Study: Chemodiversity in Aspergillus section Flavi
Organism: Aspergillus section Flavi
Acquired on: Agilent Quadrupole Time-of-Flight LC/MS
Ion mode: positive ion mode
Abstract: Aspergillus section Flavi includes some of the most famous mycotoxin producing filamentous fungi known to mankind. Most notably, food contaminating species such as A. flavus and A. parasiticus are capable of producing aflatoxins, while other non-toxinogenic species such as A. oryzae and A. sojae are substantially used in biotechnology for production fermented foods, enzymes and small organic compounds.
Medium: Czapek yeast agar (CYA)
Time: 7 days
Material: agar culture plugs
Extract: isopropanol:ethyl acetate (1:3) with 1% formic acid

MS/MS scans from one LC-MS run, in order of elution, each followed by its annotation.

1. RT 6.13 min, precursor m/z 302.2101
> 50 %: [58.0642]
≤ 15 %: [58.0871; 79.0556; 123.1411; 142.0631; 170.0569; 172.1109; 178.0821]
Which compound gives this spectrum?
No confident match or formula.

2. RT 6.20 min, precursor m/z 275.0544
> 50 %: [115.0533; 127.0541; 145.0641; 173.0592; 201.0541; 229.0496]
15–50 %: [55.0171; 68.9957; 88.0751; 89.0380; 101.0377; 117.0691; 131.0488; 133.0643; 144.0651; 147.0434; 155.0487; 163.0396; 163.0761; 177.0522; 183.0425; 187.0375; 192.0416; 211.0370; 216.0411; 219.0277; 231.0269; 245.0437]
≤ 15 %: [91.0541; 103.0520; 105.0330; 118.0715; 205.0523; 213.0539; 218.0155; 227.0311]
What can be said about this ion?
Likely formula C14H10O6 ([M+H]+, ion C14H11O6+).
Assigned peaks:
  m/z 55.0171 C3H3O+
  m/z 89.0380 C7H5+ loss of C7H6O6
  m/z 91.0541 C7H7+ loss of C7H4O6
  m/z 101.0377 C8H5+ loss of C6H6O6
  m/z 105.0330 C7H5O+ loss of C7H6O5
  m/z 115.0533 C9H7+ loss of C5H4O6
  m/z 127.0541 C10H7+ loss of C4H4O6
  m/z 131.0488 C9H7O+ loss of C5H4O5
  m/z 145.0641 C10H9O+ loss of C4H2O5
  m/z 147.0434 C9H7O2+ loss of C5H4O4
  m/z 155.0487 C11H7O+ loss of C3H4O5
  m/z 173.0592 C11H9O2+ loss of C3H2O4
  m/z 183.0425 C12H7O2+ loss of C2H4O4
  m/z 187.0375 C11H7O3+ loss of C3H4O3
  m/z 192.0416 C10H8O4+•
  m/z 201.0541 C12H9O3+ loss of C2H2O3
  m/z 213.0539 C13H9O3+ loss of CH2O3
  m/z 216.0411 C12H8O4+•
  m/z 219.0277 C11H7O5+ loss of C3H4O
  m/z 229.0496 C13H9O4+ loss of CH2O2
  m/z 245.0437 C13H9O5+ loss of CH2O
Candidates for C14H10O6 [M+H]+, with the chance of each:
  Parasperone A, O=c1cc(CO)oc2cc3cc(O)cc(O)c3c(O)c12, p=0.14
  4,6,7,8,9-pentahydroxy-3-methylphenalen-1-one, CC1=CC(=O)c2c(O)c(O)c(O)c3c(O)cc(O)c1c23, p=0.04
  not listed, p=0.82

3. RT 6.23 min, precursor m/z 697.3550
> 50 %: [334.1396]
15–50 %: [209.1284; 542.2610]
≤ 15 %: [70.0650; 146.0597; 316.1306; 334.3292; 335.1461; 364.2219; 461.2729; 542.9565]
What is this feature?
Unassigned.

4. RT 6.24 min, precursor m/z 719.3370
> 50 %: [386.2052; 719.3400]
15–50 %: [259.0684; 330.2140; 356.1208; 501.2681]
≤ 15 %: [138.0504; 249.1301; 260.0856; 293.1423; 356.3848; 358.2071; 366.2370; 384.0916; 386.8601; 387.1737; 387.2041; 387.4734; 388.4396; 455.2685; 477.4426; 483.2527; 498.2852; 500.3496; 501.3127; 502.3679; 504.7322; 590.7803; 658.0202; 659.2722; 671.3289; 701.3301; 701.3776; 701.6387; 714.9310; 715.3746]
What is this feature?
No confident match or formula.

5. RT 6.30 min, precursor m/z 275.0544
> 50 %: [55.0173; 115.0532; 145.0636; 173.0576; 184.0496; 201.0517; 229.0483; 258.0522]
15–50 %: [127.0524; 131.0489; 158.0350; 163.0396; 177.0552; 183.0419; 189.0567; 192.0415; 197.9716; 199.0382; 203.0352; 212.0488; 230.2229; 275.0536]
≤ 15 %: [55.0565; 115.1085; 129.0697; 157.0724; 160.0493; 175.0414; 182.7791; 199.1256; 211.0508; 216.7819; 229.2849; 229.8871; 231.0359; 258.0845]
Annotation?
Ion formula C14H11O6+; adduct and structure open.
Assigned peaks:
  m/z 55.0173 C3H3O+
  m/z 115.0532 C9H7+ loss of C5H4O6
  m/z 129.0697 C10H9+ loss of C4H2O6
  m/z 131.0489 C9H7O+ loss of C5H4O5
  m/z 145.0636 C10H9O+ loss of C4H2O5
  m/z 158.0350 C10H6O2+•
  m/z 192.0415 C10H8O4+•
  m/z 199.0382 C12H7O3+ loss of C2H4O3
  m/z 229.0483 C13H9O4+ loss of CH2O2
  m/z 258.0522 C14H10O5+•
  m/z 275.0536 C14H11O6+ precursor
Candidates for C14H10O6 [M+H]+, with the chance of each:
  4,6,7,8,9-pentahydroxy-3-methylphenalen-1-one, CC1=CC(=O)c2c(O)c(O)c(O)c3c(O)cc(O)c1c23, p=0.21
  3,4,5,6,7-pentahydroxy-9-methylphenalen-1-one, Cc1cc(O)c2c(O)c(O)c(O)c3c2c1C(=O)C=C3O, p=0.06
  Parasperone A, O=c1cc(O)c2c(O)c3c(O)cc(CO)oc3cc2c1, p=0.05
  not listed, p=0.68

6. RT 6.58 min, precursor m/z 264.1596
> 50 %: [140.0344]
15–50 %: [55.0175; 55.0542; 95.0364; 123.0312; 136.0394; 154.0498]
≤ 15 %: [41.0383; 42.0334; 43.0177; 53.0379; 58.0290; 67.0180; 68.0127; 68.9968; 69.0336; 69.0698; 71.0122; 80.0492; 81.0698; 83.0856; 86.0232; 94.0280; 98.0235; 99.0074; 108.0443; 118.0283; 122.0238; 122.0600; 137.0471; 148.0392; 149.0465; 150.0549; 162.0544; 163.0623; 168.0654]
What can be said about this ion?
Ion formula C15H22NO3+; adduct and structure open.
Assigned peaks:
  m/z 41.0383 C3H5+
  m/z 42.0334 C2H4N+
  m/z 43.0177 C2H3O+
  m/z 53.0379 C4H5+
  m/z 55.0175 C3H3O+
  m/z 55.0542 C4H7+
  m/z 67.0180 C4H3O+ loss of C11H19NO2
  m/z 68.0127 C3H2NO+ loss of C12H20O2
  m/z 68.9968 C3HO2+ loss of C12H21NO
  m/z 69.0698 C5H9+ loss of C10H13NO3
  m/z 71.0122 C3H3O2+ loss of C12H19NO
  m/z 80.0492 C5H6N+ loss of C10H16O3
  m/z 83.0856 C6H11+ loss of C9H11NO3
  m/z 86.0232 C3H4NO2+ loss of C12H18O
  m/z 95.0364 C5H5NO+•
  m/z 98.0235 C4H4NO2+ loss of C11H18O
  m/z 99.0074 C4H3O3+ loss of C11H19N
  m/z 108.0443 C6H6NO+ loss of C9H16O2
  m/z 118.0283 C7H4NO+ loss of C8H18O2
  m/z 122.0238 C6H4NO2+ loss of C9H18O
  m/z 122.0600 C7H8NO+ loss of C8H14O2
  m/z 123.0312 C6H5NO2+•
  m/z 136.0394 C7H6NO2+ loss of C8H16O
  m/z 140.0344 C6H6NO3+ loss of C9H16
  m/z 148.0392 C8H6NO2+ loss of C7H16O
  m/z 150.0549 C8H8NO2+ loss of C7H14O
  m/z 154.0498 C7H8NO3+ loss of C8H14
  m/z 162.0544 C9H8NO2+ loss of C6H14O
  m/z 168.0654 C8H10NO3+ loss of C7H12

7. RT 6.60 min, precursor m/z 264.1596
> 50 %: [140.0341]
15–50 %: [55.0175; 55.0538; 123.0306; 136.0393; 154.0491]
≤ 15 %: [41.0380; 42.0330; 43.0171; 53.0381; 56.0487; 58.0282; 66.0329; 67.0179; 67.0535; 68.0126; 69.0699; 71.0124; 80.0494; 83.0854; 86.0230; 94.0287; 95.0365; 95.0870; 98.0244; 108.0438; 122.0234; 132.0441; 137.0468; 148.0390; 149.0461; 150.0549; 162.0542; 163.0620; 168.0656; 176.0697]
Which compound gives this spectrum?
Likely formula C15H21NO3 ([M+H]+, ion C15H22NO3+).
Assigned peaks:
  m/z 41.0380 C3H5+
  m/z 43.0171 C2H3O+
  m/z 55.0175 C3H3O+
  m/z 55.0538 C4H7+
  m/z 67.0179 C4H3O+ loss of C11H19NO2
  m/z 68.0126 C3H2NO+ loss of C12H20O2
  m/z 69.0699 C5H9+ loss of C10H13NO3
  m/z 71.0124 C3H3O2+ loss of C12H19NO
  m/z 80.0494 C5H6N+ loss of C10H16O3
  m/z 83.0854 C6H11+ loss of C9H11NO3
  m/z 86.0230 C3H4NO2+ loss of C12H18O
  m/z 94.0287 C5H4NO+ loss of C10H18O2
  m/z 95.0365 C5H5NO+•
  m/z 108.0438 C6H6NO+ loss of C9H16O2
  m/z 122.0234 C6H4NO2+ loss of C9H18O
  m/z 123.0306 C6H5NO2+•
  m/z 136.0393 C7H6NO2+ loss of C8H16O
  m/z 140.0341 C6H6NO3+ loss of C9H16
  m/z 148.0390 C8H6NO2+ loss of C7H16O
  m/z 150.0549 C8H8NO2+ loss of C7H14O
  m/z 154.0491 C7H8NO3+ loss of C8H14
  m/z 162.0542 C9H8NO2+ loss of C6H14O
  m/z 168.0656 C8H10NO3+ loss of C7H12
  m/z 176.0697 C10H10NO2+ loss of C5H12O
Candidates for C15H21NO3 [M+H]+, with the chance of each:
  Pyridoxatin, C=CC1CC(C)CC(C)C1c1c(O)ccn(O)c1=O, p=0.48
  C=C(C)C1CCC(C)CC1c1c(O)ccn(O)c1=O, p=0.06
  CC1CCC2C(C1)c1c(ccn(O)c1=O)OC2(C)C, p=0.06
  not listed, p=0.40

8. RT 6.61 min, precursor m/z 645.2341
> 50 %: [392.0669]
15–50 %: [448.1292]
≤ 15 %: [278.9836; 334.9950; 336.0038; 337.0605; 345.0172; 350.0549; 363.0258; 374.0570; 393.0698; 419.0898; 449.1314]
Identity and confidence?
Unassigned.

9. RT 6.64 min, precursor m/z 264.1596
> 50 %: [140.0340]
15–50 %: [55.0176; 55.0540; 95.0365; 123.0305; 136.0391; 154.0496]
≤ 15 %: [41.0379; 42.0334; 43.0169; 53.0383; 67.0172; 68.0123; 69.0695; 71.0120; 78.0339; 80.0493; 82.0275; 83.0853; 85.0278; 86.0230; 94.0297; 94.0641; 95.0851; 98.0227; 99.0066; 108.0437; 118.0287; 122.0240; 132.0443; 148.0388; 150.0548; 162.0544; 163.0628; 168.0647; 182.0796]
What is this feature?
Likely formula C15H21NO3 ([M+H]+, ion C15H22NO3+).
Assigned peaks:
  m/z 41.0379 C3H5+
  m/z 42.0334 C2H4N+
  m/z 43.0169 C2H3O+
  m/z 55.0176 C3H3O+
  m/z 55.0540 C4H7+
  m/z 68.0123 C3H2NO+ loss of C12H20O2
  m/z 69.0695 C5H9+ loss of C10H13NO3
  m/z 71.0120 C3H3O2+ loss of C12H19NO
  m/z 80.0493 C5H6N+ loss of C10H16O3
  m/z 83.0853 C6H11+ loss of C9H11NO3
  m/z 95.0365 C5H5NO+•
  m/z 98.0227 C4H4NO2+ loss of C11H18O
  m/z 108.0437 C6H6NO+ loss of C9H16O2
  m/z 122.0240 C6H4NO2+ loss of C9H18O
  m/z 123.0305 C6H5NO2+•
  m/z 132.0443 C8H6NO+ loss of C7H16O2
  m/z 136.0391 C7H6NO2+ loss of C8H16O
  m/z 140.0340 C6H6NO3+ loss of C9H16
  m/z 148.0388 C8H6NO2+ loss of C7H16O
  m/z 150.0548 C8H8NO2+ loss of C7H14O
  m/z 154.0496 C7H8NO3+ loss of C8H14
  m/z 162.0544 C9H8NO2+ loss of C6H14O
  m/z 168.0647 C8H10NO3+ loss of C7H12
Candidates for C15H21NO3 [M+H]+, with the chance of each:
  Pyridoxatin, C=CC1CC(C)CC(C)C1c1c(O)ccn(O)c1=O, p=0.48
  C=C(C)C1CCC(C)CC1c1c(O)ccn(O)c1=O, p=0.06
  CC1CCC2C(C1)c1c(ccn(O)c1=O)OC2(C)C, p=0.06
  not listed, p=0.40

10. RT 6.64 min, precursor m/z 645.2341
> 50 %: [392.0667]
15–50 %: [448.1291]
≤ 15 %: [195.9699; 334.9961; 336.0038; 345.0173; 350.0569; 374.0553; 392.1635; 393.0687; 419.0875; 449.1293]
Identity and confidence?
Unknown.

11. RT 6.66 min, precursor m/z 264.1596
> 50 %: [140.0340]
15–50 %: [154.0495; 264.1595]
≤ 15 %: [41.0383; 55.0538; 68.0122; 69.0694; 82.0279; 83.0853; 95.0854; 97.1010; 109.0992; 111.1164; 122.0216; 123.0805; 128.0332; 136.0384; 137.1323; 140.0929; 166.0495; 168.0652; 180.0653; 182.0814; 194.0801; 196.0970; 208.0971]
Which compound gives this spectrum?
Likely formula C15H21NO3 ([M+H]+, ion C15H22NO3+).
Assigned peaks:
  m/z 55.0538 C4H7+
  m/z 83.0853 C6H11+ loss of C9H11NO3
  m/z 140.0340 C6H6NO3+ loss of C9H16
  m/z 154.0495 C7H8NO3+ loss of C8H14
  m/z 168.0652 C8H10NO3+ loss of C7H12
  m/z 180.0653 C9H10NO3+ loss of C6H12
  m/z 182.0814 C9H12NO3+ loss of C6H10
  m/z 208.0971 C11H14NO3+ loss of C4H8
  m/z 264.1595 C15H22NO3+ precursor
Candidates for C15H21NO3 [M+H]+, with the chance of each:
  Pyridoxatin, C=CC1CC(C)CC(C)C1c1c(O)ccn(O)c1=O, p=0.38
  CC1CCC2C(C1)c1c(ccn(O)c1=O)OC2(C)C, p=0.11
  C=C(C)C1CCC(C)CC1c1c(O)ccn(O)c1=O, p=0.07
  CC1CC(C)C2c3c(ccn(O)c3=O)OC(C)C2C1 (in silico), p=0.05
  not listed, p=0.39

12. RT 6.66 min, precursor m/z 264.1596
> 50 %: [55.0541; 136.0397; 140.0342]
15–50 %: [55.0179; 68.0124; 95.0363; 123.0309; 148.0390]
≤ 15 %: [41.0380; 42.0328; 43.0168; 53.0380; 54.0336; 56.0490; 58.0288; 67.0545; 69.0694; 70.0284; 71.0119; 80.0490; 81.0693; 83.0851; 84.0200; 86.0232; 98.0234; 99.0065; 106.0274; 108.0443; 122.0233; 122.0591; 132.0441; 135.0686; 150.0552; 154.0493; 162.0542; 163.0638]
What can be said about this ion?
Likely formula C15H21NO3 ([M+H]+, ion C15H22NO3+).
Assigned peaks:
  m/z 41.0380 C3H5+
  m/z 42.0328 C2H4N+
  m/z 53.0380 C4H5+
  m/z 54.0336 C3H4N+
  m/z 55.0179 C3H3O+
  m/z 55.0541 C4H7+
  m/z 56.0490 C3H6N+
  m/z 58.0288 C2H4NO+
  m/z 67.0545 C5H7+ loss of C10H15NO3
  m/z 68.0124 C3H2NO+ loss of C12H20O2
  m/z 69.0694 C5H9+ loss of C10H13NO3
  m/z 70.0284 C3H4NO+ loss of C12H18O2
  m/z 80.0490 C5H6N+ loss of C10H16O3
  m/z 81.0693 C6H9+ loss of C9H13NO3
  m/z 83.0851 C6H11+ loss of C9H11NO3
  m/z 86.0232 C3H4NO2+ loss of C12H18O
  m/z 95.0363 C5H5NO+•
  m/z 98.0234 C4H4NO2+ loss of C11H18O
  m/z 99.0065 C4H3O3+ loss of C11H19N
  m/z 108.0443 C6H6NO+ loss of C9H16O2
  m/z 122.0233 C6H4NO2+ loss of C9H18O
  m/z 122.0591 C7H8NO+ loss of C8H14O2
  m/z 123.0309 C6H5NO2+•
  m/z 136.0397 C7H6NO2+ loss of C8H16O
  m/z 140.0342 C6H6NO3+ loss of C9H16
  m/z 148.0390 C8H6NO2+ loss of C7H16O
  m/z 150.0552 C8H8NO2+ loss of C7H14O
  m/z 154.0493 C7H8NO3+ loss of C8H14
  m/z 162.0542 C9H8NO2+ loss of C6H14O
Candidates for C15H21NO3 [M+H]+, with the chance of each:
  Pyridoxatin, C=CC1CC(C)CC(C)C1c1c(O)ccn(O)c1=O, p=0.48
  C=C(C)C1CCC(C)CC1c1c(O)ccn(O)c1=O, p=0.06
  CC1CCC2C(C1)c1c(ccn(O)c1=O)OC2(C)C, p=0.06
  not listed, p=0.40

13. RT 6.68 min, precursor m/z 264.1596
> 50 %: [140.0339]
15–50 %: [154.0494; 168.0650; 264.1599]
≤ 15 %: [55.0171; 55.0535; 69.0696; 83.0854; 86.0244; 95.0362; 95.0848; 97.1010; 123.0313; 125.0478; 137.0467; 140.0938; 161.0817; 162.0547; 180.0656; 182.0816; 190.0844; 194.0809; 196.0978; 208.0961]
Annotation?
Likely formula C15H21NO3 ([M+H]+, ion C15H22NO3+).
Assigned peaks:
  m/z 55.0535 C4H7+
  m/z 69.0696 C5H9+ loss of C10H13NO3
  m/z 83.0854 C6H11+ loss of C9H11NO3
  m/z 140.0339 C6H6NO3+ loss of C9H16
  m/z 154.0494 C7H8NO3+ loss of C8H14
  m/z 168.0650 C8H10NO3+ loss of C7H12
  m/z 180.0656 C9H10NO3+ loss of C6H12
  m/z 182.0816 C9H12NO3+ loss of C6H10
  m/z 208.0961 C11H14NO3+ loss of C4H8
  m/z 264.1599 C15H22NO3+ precursor
Candidates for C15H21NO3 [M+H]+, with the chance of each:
  Pyridoxatin, C=CC1CC(C)CC(C)C1c1c(O)ccn(O)c1=O, p=0.38
  CC1CCC2C(C1)c1c(ccn(O)c1=O)OC2(C)C, p=0.11
  C=C(C)C1CCC(C)CC1c1c(O)ccn(O)c1=O, p=0.07
  CC1CC(C)C2c3c(ccn(O)c3=O)OC(C)C2C1 (in silico), p=0.05
  not listed, p=0.39

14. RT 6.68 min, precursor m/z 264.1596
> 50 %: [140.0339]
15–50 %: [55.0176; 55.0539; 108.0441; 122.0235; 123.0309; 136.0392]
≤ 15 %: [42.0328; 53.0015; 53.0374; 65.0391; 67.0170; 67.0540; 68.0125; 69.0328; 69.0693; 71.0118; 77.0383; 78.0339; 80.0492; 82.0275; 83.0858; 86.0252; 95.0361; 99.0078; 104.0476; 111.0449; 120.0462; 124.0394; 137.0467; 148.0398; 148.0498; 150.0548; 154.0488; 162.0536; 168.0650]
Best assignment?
Likely formula C15H21NO3 ([M+H]+, ion C15H22NO3+).
Assigned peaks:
  m/z 42.0328 C2H4N+
  m/z 55.0176 C3H3O+
  m/z 55.0539 C4H7+
  m/z 67.0540 C5H7+ loss of C10H15NO3
  m/z 68.0125 C3H2NO+ loss of C12H20O2
  m/z 69.0693 C5H9+ loss of C10H13NO3
  m/z 71.0118 C3H3O2+ loss of C12H19NO
  m/z 77.0383 C6H5+ loss of C9H17NO3
  m/z 80.0492 C5H6N+ loss of C10H16O3
  m/z 83.0858 C6H11+ loss of C9H11NO3
  m/z 95.0361 C5H5NO+•
  m/z 99.0078 C4H3O3+ loss of C11H19N
  m/z 108.0441 C6H6NO+ loss of C9H16O2
  m/z 122.0235 C6H4NO2+ loss of C9H18O
  m/z 123.0309 C6H5NO2+•
  m/z 124.0394 C6H6NO2+ loss of C9H16O
  m/z 136.0392 C7H6NO2+ loss of C8H16O
  m/z 140.0339 C6H6NO3+ loss of C9H16
  m/z 148.0398 C8H6NO2+ loss of C7H16O
  m/z 154.0488 C7H8NO3+ loss of C8H14
  m/z 162.0536 C9H8NO2+ loss of C6H14O
Candidates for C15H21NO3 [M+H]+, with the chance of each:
  Pyridoxatin, C=CC1CC(C)CC(C)C1c1c(O)ccn(O)c1=O, p=0.48
  C=C(C)C1CCC(C)CC1c1c(O)ccn(O)c1=O, p=0.06
  CC1CCC2C(C1)c1c(ccn(O)c1=O)OC2(C)C, p=0.06
  not listed, p=0.40

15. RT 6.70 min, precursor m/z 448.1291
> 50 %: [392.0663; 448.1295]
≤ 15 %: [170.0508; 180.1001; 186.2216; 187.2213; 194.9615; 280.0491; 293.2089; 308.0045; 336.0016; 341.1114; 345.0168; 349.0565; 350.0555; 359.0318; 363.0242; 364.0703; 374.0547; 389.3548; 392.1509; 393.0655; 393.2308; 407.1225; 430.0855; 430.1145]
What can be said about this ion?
No annotation.

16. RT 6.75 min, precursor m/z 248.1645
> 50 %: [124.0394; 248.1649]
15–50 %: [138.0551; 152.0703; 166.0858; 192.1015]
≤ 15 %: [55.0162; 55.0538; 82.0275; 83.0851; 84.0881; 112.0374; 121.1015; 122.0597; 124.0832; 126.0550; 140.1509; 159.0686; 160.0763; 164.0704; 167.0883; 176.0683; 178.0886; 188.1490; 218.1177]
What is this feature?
Likely formula C15H21NO2 ([M+H]+, ion C15H22NO2+).
Assigned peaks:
  m/z 83.0851 C6H11+ loss of C9H11NO2
  m/z 124.0394 C6H6NO2+ loss of C9H16
  m/z 138.0551 C7H8NO2+ loss of C8H14
  m/z 152.0703 C8H10NO2+ loss of C7H12
  m/z 164.0704 C9H10NO2+ loss of C6H12
  m/z 166.0858 C9H12NO2+ loss of C6H10
  m/z 192.1015 C11H14NO2+ loss of C4H8
  m/z 248.1649 C15H22NO2+ precursor
Candidates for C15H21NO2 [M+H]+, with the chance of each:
  C=CC1CC(C)CC(C)C1c1c(O)cc[nH]c1=O, p=0.16
  CC1CCC2C(C1)c1c(cc[nH]c1=O)OC2(C)C, p=0.07
  CC1CC(C)C2c3c(cc[nH]c3=O)OC(C)C2C1, p=0.07
  C=CC1CC(C)CC(C)C1c1cn(O)ccc1=O (in silico), p=0.06
  not listed, p=0.64

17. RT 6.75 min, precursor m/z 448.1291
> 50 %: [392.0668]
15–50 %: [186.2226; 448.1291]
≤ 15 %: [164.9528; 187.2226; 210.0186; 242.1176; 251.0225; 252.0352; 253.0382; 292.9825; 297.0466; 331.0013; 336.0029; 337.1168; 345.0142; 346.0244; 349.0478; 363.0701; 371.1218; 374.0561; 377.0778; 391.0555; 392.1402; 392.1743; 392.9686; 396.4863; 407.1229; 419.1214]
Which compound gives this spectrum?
Not annotated.

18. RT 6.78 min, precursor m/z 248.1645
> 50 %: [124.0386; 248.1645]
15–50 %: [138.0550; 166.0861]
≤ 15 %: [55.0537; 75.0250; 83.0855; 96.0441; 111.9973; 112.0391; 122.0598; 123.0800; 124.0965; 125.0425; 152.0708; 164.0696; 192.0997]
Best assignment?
Likely formula C15H21NO2 ([M+H]+, ion C15H22NO2+).
Assigned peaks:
  m/z 55.0537 C4H7+ loss of C11H15NO2
  m/z 83.0855 C6H11+ loss of C9H11NO2
  m/z 112.0391 C5H6NO2+ loss of C10H16
  m/z 123.0800 C8H11O+ loss of C7H11NO
  m/z 124.0386 C6H6NO2+ loss of C9H16
  m/z 138.0550 C7H8NO2+ loss of C8H14
  m/z 152.0708 C8H10NO2+ loss of C7H12
  m/z 164.0696 C9H10NO2+ loss of C6H12
  m/z 166.0861 C9H12NO2+ loss of C6H10
  m/z 248.1645 C15H22NO2+ precursor
Candidates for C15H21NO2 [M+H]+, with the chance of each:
  C=CC1CC(C)CC(C)C1c1c(O)cc[nH]c1=O, p=0.16
  CC1CCC2C(C1)c1c(cc[nH]c1=O)OC2(C)C, p=0.07
  CC1CC(C)C2c3c(cc[nH]c3=O)OC(C)C2C1, p=0.07
  C=CC1CC(C)CC(C)C1c1cn(O)ccc1=O (in silico), p=0.06
  not listed, p=0.64
